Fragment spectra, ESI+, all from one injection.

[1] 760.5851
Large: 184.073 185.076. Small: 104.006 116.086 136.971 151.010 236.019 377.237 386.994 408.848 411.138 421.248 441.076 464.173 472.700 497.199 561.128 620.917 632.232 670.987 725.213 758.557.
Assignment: [M+H]+ of PC 34:1, C42H82NO8P (rule-based lipid annotation). Observed at 5.9 min.

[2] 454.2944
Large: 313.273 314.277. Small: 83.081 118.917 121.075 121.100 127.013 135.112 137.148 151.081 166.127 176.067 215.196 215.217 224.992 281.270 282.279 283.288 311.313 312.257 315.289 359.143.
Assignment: Lipid: LPE 16:0 (C21H44NO7P, [M+H]+). Observed at 6.6 min.
Annotated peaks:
  m/z 121.100 C9H13+
  m/z 282.279 C18H36NO+
  m/z 313.273 C19H37O3+
  m/z 315.289 C19H39O3+

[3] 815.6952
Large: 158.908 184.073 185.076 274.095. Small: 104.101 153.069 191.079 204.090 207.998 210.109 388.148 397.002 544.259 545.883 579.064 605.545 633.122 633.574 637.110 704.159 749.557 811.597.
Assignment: Fragments are those of a sphingomyelin. Mass fits SM 42:1;O2, C47H95N2O6P, as [M+H]+. Observed at 7.0 min.
Annotated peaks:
  m/z 153.069 C12H9+

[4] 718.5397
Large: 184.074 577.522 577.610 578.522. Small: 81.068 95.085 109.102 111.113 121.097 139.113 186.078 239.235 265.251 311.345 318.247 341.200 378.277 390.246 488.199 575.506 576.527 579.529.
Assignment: Composition C39H77NO8P+; not identified further. Class: Glycerophospholipids. Observed at 8.0 min.
Annotated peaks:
  m/z 95.085 C7H11+
  m/z 239.235 C16H31O+
  m/z 265.251 C18H33O+
  m/z 575.506 C37H67O4+
  m/z 577.522 C37H69O4+
  m/z 578.522 C33H73NO4P+

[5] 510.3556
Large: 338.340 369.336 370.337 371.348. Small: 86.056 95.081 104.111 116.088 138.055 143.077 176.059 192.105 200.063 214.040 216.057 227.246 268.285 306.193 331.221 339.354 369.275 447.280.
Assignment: Lipid: LPE 20:0 (C25H52NO7P, [M+H]+). Observed at 8.1 min.
Annotated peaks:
  m/z 138.055 C7H8NO2+
  m/z 338.340 C22H44NO+
  m/z 369.275 C18H42O5P+
  m/z 369.336 C23H45O3+
  m/z 371.348 C23H47O3+

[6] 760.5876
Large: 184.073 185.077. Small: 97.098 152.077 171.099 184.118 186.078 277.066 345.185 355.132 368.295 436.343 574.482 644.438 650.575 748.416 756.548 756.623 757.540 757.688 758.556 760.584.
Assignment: PC 34:1, C42H82NO8P, [M+H]+; phosphatidylcholine by its class-specific fragments. Observed at 11.7 min.
Annotated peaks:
  m/z 368.295 C25H38NO+
  m/z 436.343 C26H46NO4+
  m/z 760.584 C42H83NO8P+ precursor

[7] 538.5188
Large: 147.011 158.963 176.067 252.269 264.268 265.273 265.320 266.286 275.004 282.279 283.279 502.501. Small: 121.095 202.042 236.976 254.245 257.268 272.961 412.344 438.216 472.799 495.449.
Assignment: Cer 18:1;O2/16:0, C34H67NO3, [M+H]+; ceramide by its class-specific fragments. Double-bond positions are not determined. Observed at 12.6 min.
Annotated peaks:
  m/z 252.269 C17H34N+
  m/z 254.245 C16H32NO+
  m/z 264.268 C18H34N+
  m/z 282.279 C18H36NO+
  m/z 502.501 C34H64NO+ (2 H2O lost)

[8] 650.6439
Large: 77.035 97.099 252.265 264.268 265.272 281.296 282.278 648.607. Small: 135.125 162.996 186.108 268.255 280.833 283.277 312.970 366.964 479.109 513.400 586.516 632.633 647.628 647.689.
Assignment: Head-group and chain ions give ceramide: Cer 18:1;O2/24:0, C42H83NO3, [M+H]+. Double-bond positions are not determined. Observed at 12.7 min.
Annotated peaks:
  m/z 97.099 C7H13+
  m/z 264.268 C18H34N+
  m/z 282.278 C18H36NO+
  m/z 632.633 C42H82NO2+ (H2O lost)

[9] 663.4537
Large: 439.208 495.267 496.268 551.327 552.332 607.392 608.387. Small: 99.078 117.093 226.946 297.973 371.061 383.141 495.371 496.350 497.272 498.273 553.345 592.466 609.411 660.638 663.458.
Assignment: C42H63O4P, [M+H]+: Tris(2,4-di-tert-butylphenyl)phosphate or an isomer (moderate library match). CC(C)(C)c1ccc(OP(=O)(Oc2ccc(C(C)(C)C)cc2C(C)(C)C)Oc2ccc(C(C)(C)C)cc2C(C)(C)C)c(C(C)(C)C)c1. Observed at 12.9 min.
Annotated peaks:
  m/z 383.141 C22H24O4P+
  m/z 495.267 C30H40O4P+
  m/z 551.327 C34H48O4P+
  m/z 607.392 C38H56O4P+ (C4H8 lost)
  m/z 663.458 C42H64O4P+ precursor

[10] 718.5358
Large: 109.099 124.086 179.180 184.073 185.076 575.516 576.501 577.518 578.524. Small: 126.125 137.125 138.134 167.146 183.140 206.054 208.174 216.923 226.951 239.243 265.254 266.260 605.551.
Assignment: Composition C39H77NO8P+; not identified further. Observed at 13.2 min.
Annotated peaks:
  m/z 179.180 C13H23+
  m/z 265.254 C18H33O+
  m/z 575.516 C34H72O4P+
  m/z 577.518 C37H69O4+

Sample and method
Source given for the study: Homo sapiens
Mass spectrometer: maXis
Preparation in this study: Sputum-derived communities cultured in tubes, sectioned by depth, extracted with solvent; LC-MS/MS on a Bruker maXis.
Material: sputum culture section
Treatment: tobramycin
Dataset: 3D WinCF Tubes
